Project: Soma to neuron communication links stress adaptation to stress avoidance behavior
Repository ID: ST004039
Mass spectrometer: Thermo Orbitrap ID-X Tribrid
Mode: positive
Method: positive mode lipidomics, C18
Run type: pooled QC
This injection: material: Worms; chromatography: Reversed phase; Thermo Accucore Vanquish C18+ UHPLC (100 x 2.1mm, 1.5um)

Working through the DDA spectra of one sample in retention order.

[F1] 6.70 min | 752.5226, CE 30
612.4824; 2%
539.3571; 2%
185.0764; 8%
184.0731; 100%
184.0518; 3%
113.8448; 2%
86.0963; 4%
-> Fragments are those of a phosphatidylcholine. Mass fits PC 34:5, C42H74NO8P, as [M+H]+. Sum composition; the individual chains are not resolved.
Annotated peaks: 86.0963: C5H12N+; 184.0731: C5H15NO4P+

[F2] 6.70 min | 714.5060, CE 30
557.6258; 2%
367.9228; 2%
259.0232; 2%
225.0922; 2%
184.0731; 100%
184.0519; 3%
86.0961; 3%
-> Ion formula C39H73NO8P+; adduct and structure open. Likely class: Glycerophospholipids.
Annotated peaks: 184.0731: C5H15NO4P+

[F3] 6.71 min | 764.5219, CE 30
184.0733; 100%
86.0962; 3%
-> Best ion formula, uncertain: C43H75NO8P+.
Annotated peaks: 184.0733: C5H15NO4P+

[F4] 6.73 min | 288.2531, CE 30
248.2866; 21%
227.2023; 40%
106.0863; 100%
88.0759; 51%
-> [M+H]+ of C16H33NO3: Lauryl diethanolamide, CCCCCCCCCCCC(=O)N(CCO)CCO, or an isomer much like it. Likely class: Fatty Acyls.
Possible structures for C16H33NO3 [M+H]+ (probability): Lauryl diethanolamide, CCCCCCCCCCCC(=O)N(CCO)CCO (16%); other (84%)
Annotated peaks: 88.0759: C4H10NO+; 106.0863: C4H12NO2+ loss of C12H22O

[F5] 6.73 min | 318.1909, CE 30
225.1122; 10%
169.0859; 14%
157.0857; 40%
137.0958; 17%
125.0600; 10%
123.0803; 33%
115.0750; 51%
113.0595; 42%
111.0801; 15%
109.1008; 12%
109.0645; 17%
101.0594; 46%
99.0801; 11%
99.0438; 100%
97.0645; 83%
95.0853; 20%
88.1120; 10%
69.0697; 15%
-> Ion formula C15H28NO6+; adduct and structure open.
Annotated peaks: 69.0697: C5H9+; 95.0853: C7H11+; 97.0645: C6H9O+; 99.0438: C5H7O2+; 99.0801: C6H11O+; 101.0594: C5H9O2+; 109.0645: C7H9O+; 109.1008: C8H13+; 111.0801: C7H11O+; 113.0595: C6H9O2+; 115.0750: C6H11O2+; 123.0803: C8H11O+ loss of C7H17NO5; 125.0600: C7H9O2+ loss of C8H19NO4; 137.0958: C9H13O+ loss of C6H15NO5; 157.0857: C8H13O3+ loss of C7H15NO3; 169.0859: C9H13O3+ loss of C6H15NO3; 225.1122: C12H17O4+ loss of C3H11NO2

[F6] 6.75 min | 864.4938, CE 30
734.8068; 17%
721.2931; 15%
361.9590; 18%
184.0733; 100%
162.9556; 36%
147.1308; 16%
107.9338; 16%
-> Lipid PC 40:10 (C48H76NO8P, [M+K]+); chains and positions are not fixed. Another ion of the same compound would help confirm this.
Annotated peaks: 162.9556: C2H5KO4P+; 361.9590: C13H8KO8P+•

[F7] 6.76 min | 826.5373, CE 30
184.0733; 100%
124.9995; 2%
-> Lipid PC 40:10 (C48H76NO8P, [M+H]+); chains and positions are not fixed.
Annotated peaks: 184.0733: C5H15NO4P+

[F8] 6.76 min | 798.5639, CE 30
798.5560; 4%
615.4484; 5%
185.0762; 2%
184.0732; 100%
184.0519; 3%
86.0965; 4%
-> Lipid PC 36:4;O (C44H80NO9P, [M+H]+); chains and positions are not fixed.
Annotated peaks: 184.0732: C5H15NO4P+; 798.5560: C44H81NO9P+ precursor

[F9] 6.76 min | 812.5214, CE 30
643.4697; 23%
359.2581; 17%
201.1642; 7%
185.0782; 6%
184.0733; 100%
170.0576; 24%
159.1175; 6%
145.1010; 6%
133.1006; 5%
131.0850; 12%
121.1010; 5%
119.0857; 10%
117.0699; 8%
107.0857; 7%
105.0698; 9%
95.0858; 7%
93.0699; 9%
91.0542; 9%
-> Ion formula C47H75NO8P+; adduct and structure open. Likely class: Glycerophospholipids.
Annotated peaks: 91.0542: C7H7+; 93.0699: C7H9+; 95.0858: C7H11+; 105.0698: C8H9+; 107.0857: C8H11+; 117.0699: C9H9+; 119.0857: C9H11+; 121.1010: C9H13+; 131.0850: C10H11+; 133.1006: C10H13+; 145.1010: C11H13+; 170.0576: C4H13NO4P+; 184.0733: C5H15NO4P+; 201.1642: C15H21+; 359.2581: C23H35O3+

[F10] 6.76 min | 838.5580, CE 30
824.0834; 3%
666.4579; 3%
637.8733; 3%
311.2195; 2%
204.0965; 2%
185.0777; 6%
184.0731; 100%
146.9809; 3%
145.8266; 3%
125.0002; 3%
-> Ion formula C46H81NO10P+; adduct and structure open. Likely class: Glycerophospholipids.
Annotated peaks: 184.0731: C5H15NO4P+

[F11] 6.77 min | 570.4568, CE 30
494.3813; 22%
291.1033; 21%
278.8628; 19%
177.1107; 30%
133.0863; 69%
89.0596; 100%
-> C29H64NO9+; most likely C29H60O9 as [M+NH4]+. No structure assigned. Likely class: Organooxygen compounds.
Possible structures for C29H60O9 [M+NH4]+ (probability): CCCCCCCCCCCC(C)OCCOCCOCCOCCOCCOCCOCCOCCO (26%); CCCCCCCCCCCCCOCCOCCOCCOCCOCCOCCOCCOCCO (14%); CCCCCCCCCCC(CC)OCCOCCOCCOCCOCCOCCOCCOCCO (in silico) (4%); CCCCCCC(CCCCCC)OCCOCCOCCOCCOCCOCCOCCOCCO (in silico) (3%); other (53%)
Annotated peaks: 89.0596: C4H9O2+; 133.0863: C6H13O3+

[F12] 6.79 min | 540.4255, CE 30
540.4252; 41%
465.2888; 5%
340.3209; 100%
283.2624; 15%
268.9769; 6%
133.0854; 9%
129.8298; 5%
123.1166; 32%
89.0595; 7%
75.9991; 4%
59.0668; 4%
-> Ion formula C31H58NO6+; adduct and structure open. Likely class: Fatty Acyls.
Annotated peaks: 123.1166: C9H15+; 283.2624: C18H35O2+; 340.3209: C21H42NO2+; 540.4252: C31H58NO6+ precursor

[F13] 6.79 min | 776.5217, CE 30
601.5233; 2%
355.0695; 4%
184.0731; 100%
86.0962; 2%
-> Level 3: PC 36:7 | C44H74NO8P | [M+H]+. Sum composition; the individual chains are not resolved.
Annotated peaks: 184.0731: C5H15NO4P+

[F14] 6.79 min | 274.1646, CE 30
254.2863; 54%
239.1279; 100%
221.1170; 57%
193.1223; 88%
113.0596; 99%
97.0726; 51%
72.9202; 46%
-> C13H24NO5+; most likely C13H20O5 as [M+NH4]+. No structure assigned.
Annotated peaks: 113.0596: C6H9O2+ loss of C7H15NO3; 193.1223: C12H17O2+ loss of CH7NO3; 221.1170: C13H17O3+ loss of 2 H2O + NH3; 239.1279: C13H19O4+ loss of H2O + NH3

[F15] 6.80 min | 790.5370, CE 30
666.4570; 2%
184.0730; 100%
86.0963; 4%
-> Ion formula C45H77NO8P+; adduct and structure open. Likely class: Glycerophospholipids.
Annotated peaks: 86.0963: C5H12N+; 184.0730: C5H15NO4P+

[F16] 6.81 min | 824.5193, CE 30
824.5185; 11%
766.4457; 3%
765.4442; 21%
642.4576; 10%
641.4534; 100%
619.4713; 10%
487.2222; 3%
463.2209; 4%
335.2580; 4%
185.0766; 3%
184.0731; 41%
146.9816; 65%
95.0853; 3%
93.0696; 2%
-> C46H76NNaO8P+; most likely C46H76NO8P as [M+Na]+. No structure assigned. Likely class: Glycerophospholipids.
Annotated peaks: 146.9816: C2H5NaO4P+; 335.2580: C21H35O3+; 619.4713: C41H63O4+; 765.4442: C43H67NaO8P+ loss of C3H9N; 824.5185: C46H76NNaO8P+ precursor

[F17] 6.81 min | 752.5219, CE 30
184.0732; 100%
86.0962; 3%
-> C42H75NO8P+; most likely C42H74NO8P as [M+H]+. No structure assigned. Likely class: Glycerophospholipids.
Annotated peaks: 184.0732: C5H15NO4P+

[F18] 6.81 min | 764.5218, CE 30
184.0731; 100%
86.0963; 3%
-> Ion formula C43H75NO8P+; adduct and structure open. Likely class: Glycerophospholipids.
Annotated peaks: 184.0731: C5H15NO4P+

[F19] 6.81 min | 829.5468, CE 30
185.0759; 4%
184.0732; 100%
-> Ion formula C47H78N2O8P+; adduct and structure open. Another ion of the same compound would help confirm this.
Annotated peaks: 184.0732: C5H15NO4P+

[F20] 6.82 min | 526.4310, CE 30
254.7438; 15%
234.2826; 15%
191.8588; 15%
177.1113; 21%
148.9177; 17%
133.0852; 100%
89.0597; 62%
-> C27H60NO8+; most likely C27H56O8 as [M+NH4]+. No structure assigned. Likely class: Organooxygen compounds.
Possible structures for C27H56O8 [M+NH4]+ (probability): CCCCCCCCCCCCCOCCOCCOCCOCCOCCOCCOCCO (19%); CCCCCCCCCCCC(C)OCCOCCOCCOCCOCCOCCOCCO (in silico) (10%); other (71%)

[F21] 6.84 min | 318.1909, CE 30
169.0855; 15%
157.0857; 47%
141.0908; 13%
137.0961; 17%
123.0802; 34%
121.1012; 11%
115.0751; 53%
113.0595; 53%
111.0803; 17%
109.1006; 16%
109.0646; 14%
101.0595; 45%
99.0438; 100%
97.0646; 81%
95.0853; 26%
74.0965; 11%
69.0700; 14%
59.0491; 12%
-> Ion formula C15H28NO6+; adduct and structure open.
Annotated peaks: 59.0491: C3H7O+; 69.0700: C5H9+; 95.0853: C7H11+; 97.0646: C6H9O+; 99.0438: C5H7O2+; 101.0595: C5H9O2+; 109.0646: C7H9O+; 109.1006: C8H13+; 111.0803: C7H11O+; 113.0595: C6H9O2+; 115.0751: C6H11O2+; 121.1012: C9H13+ loss of C6H15NO6; 123.0802: C8H11O+ loss of C7H17NO5; 137.0961: C9H13O+ loss of C6H15NO5; 141.0908: C8H13O2+ loss of C7H15NO4; 157.0857: C8H13O3+ loss of C7H15NO3; 169.0855: C9H13O3+ loss of C6H15NO3

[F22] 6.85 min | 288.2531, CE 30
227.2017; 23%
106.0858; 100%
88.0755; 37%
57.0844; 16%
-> [M+H]+ of C16H33NO3: Lauryl diethanolamide, CCCCCCCCCCCC(=O)N(CCO)CCO, or an isomer much like it. Likely class: Fatty Acyls.
Possible structures for C16H33NO3 [M+H]+ (probability): Lauryl diethanolamide, CCCCCCCCCCCC(=O)N(CCO)CCO (16%); other (84%)
Annotated peaks: 88.0755: C4H10NO+; 106.0858: C4H12NO2+ loss of C12H22O

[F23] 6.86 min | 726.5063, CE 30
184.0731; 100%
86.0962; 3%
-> C40H73NO8P+; most likely C40H72NO8P as [M+H]+. No structure assigned. Likely class: Glycerophospholipids.
Annotated peaks: 184.0731: C5H15NO4P+

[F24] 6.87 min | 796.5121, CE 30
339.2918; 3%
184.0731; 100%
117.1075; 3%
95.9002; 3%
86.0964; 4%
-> Ion formula C43H75NO10P+; adduct and structure open. Likely class: Glycerophospholipids.
Possible structures for C43H75NO10P [M]+ (probability): CCCc1cc(C)c(CCCCCCCCC(=O)OCC(COP(=O)(O)OCC[N+](C)(C)C)OC(=O)CCCCCCCCc2oc(CCC)c(C)c2C)o1 (in silico) (6%); CCCc1cc(C)c(CCCCCCCCC(=O)OC(COC(=O)CCCCCCCCc2oc(CCC)c(C)c2C)COP(=O)(O)OCC[N+](C)(C)C)o1 (in silico) (5%); other (89%)
Annotated peaks: 86.0964: C5H12N+; 184.0731: C5H15NO4P+

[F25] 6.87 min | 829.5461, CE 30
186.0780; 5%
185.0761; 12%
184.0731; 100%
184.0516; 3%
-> Ion formula C45H79N2NaO8P+; adduct and structure open. Another ion of the same compound would help confirm this.

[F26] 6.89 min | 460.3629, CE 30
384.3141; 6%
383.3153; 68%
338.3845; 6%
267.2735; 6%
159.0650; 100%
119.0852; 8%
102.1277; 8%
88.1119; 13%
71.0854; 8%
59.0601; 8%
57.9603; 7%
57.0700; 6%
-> Ion formula C25H50NO6+; adduct and structure open. Likely class: Glycerolipids.
Annotated peaks: 57.0700: C4H9+; 71.0854: C5H11+; 119.0852: C9H11+; 159.0650: C7H11O4+; 383.3153: C23H43O4+ loss of C2H7NO2

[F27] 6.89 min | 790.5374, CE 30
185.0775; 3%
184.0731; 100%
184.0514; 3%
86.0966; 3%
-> Ion formula C45H77NO8P+; adduct and structure open. Likely class: Glycerophospholipids.
Annotated peaks: 184.0731: C5H15NO4P+

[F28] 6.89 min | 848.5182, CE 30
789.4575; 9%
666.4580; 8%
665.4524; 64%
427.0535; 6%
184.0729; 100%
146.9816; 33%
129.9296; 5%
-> Ion formula C48H76NNaO8P+; adduct and structure open. Likely class: Glycerophospholipids.
Annotated peaks: 146.9816: C2H5NaO4P+

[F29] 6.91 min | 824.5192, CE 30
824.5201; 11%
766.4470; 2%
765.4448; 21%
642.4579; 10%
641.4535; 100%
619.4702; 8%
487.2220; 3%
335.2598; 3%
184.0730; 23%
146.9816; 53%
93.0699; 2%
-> C46H76NNaO8P+; most likely C46H76NO8P as [M+Na]+. No structure assigned. Likely class: Glycerophospholipids.
Annotated peaks: 146.9816: C2H5NaO4P+; 765.4448: C43H67NaO8P+ loss of C3H9N; 824.5201: C46H76NNaO8P+ precursor
